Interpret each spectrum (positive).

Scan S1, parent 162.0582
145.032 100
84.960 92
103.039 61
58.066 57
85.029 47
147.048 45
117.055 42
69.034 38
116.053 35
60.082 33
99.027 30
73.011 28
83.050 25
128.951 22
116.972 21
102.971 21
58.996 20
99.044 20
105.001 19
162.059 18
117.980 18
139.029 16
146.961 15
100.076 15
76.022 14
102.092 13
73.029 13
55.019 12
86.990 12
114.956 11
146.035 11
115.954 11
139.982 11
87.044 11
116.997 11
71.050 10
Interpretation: Ion C6H12NO2S+, likely [M+H]+ of C6H11NO2S; structure open. Likely class: Carboxylic acids and derivatives. Observed at 0.4 min.
Peaks: 55.019 C3H3O+ (loss of C3H9NOS) | 58.066 C3H8N+ (loss of C3H4O2S) | 58.996 C2H3S+ (loss of C4H9NO2) | 60.082 C3H10N+ (loss of C3H2O2S) | 69.034 C4H5O+ (loss of C2H7NOS) | 71.050 C4H7O+ (loss of C2H5NOS) | 73.011 C3H5S+ (loss of C3H7NO2) | 73.029 C3H5O2+ (loss of C3H7NS) | 76.022 C2H6NS+ (loss of C4H6O2) | 83.050 C5H7O+ (loss of CH5NOS) | 85.029 C4H5O2+ (loss of C2H7NS) | 86.990 C3H3OS+ (loss of C3H9NO) | 87.044 C4H7O2+ (loss of C2H5NS) | 99.027 C5H7S+ (loss of CH5NO2) | 99.044 C5H7O2+ (loss of CH5NS) | 100.076 C5H10NO+ (loss of CH2OS) | 102.092 C5H12NO+ (loss of COS) | 105.001 C3H5O2S+ (loss of C3H7N) | 116.053 C5H10NS+ (loss of CH2O2) | 145.032 C6H9O2S+ (loss of NH3) | 162.059 precursor

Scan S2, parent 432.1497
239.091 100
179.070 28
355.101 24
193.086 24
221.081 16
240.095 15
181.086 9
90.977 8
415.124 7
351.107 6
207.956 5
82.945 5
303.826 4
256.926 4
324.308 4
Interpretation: Ion C18H26NO11+, likely [M+NH4]+ of C18H22O11; structure open. Likely class: Organooxygen compounds. Observed at 2.8 min.
Peaks: 179.070 C10H11O3+ | 181.086 C10H13O3+ | 193.086 C11H13O3+ | 221.081 C12H13O4+ | 239.091 C12H15O5+ (loss of C6H11NO6) | 415.124 C18H23O11+ (loss of NH3)

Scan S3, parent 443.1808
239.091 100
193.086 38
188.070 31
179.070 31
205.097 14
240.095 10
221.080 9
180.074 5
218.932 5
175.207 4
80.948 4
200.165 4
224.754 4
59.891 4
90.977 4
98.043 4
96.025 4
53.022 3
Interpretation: Ion C23H27N2O7+, likely [M+H]+ of C23H26N2O7; structure open. Observed at 3.1 min.
Peaks: 179.070 C10H11O3+ | 188.070 C11H10NO2+ | 193.086 C11H13O3+ | 205.097 C11H13N2O2+ | 221.080 C12H13O4+ | 239.091 C12H15O5+

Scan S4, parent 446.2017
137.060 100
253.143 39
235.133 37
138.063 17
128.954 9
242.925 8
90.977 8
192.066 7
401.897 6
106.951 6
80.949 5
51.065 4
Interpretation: Ion C20H32NO10+, likely [M+NH4]+ of C20H28O10; structure open. Observed at 3.2 min.
Peaks: 137.060 C8H9O2+ | 192.066 C10H10NO3+ | 235.133 C14H19O3+ | 253.143 C14H21O4+ (loss of C6H11NO6)

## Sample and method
Organism: Homo sapiens
MS platform: Q Exactive
Material: blood plasma
Title: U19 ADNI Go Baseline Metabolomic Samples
Keywords: plasma
Accession: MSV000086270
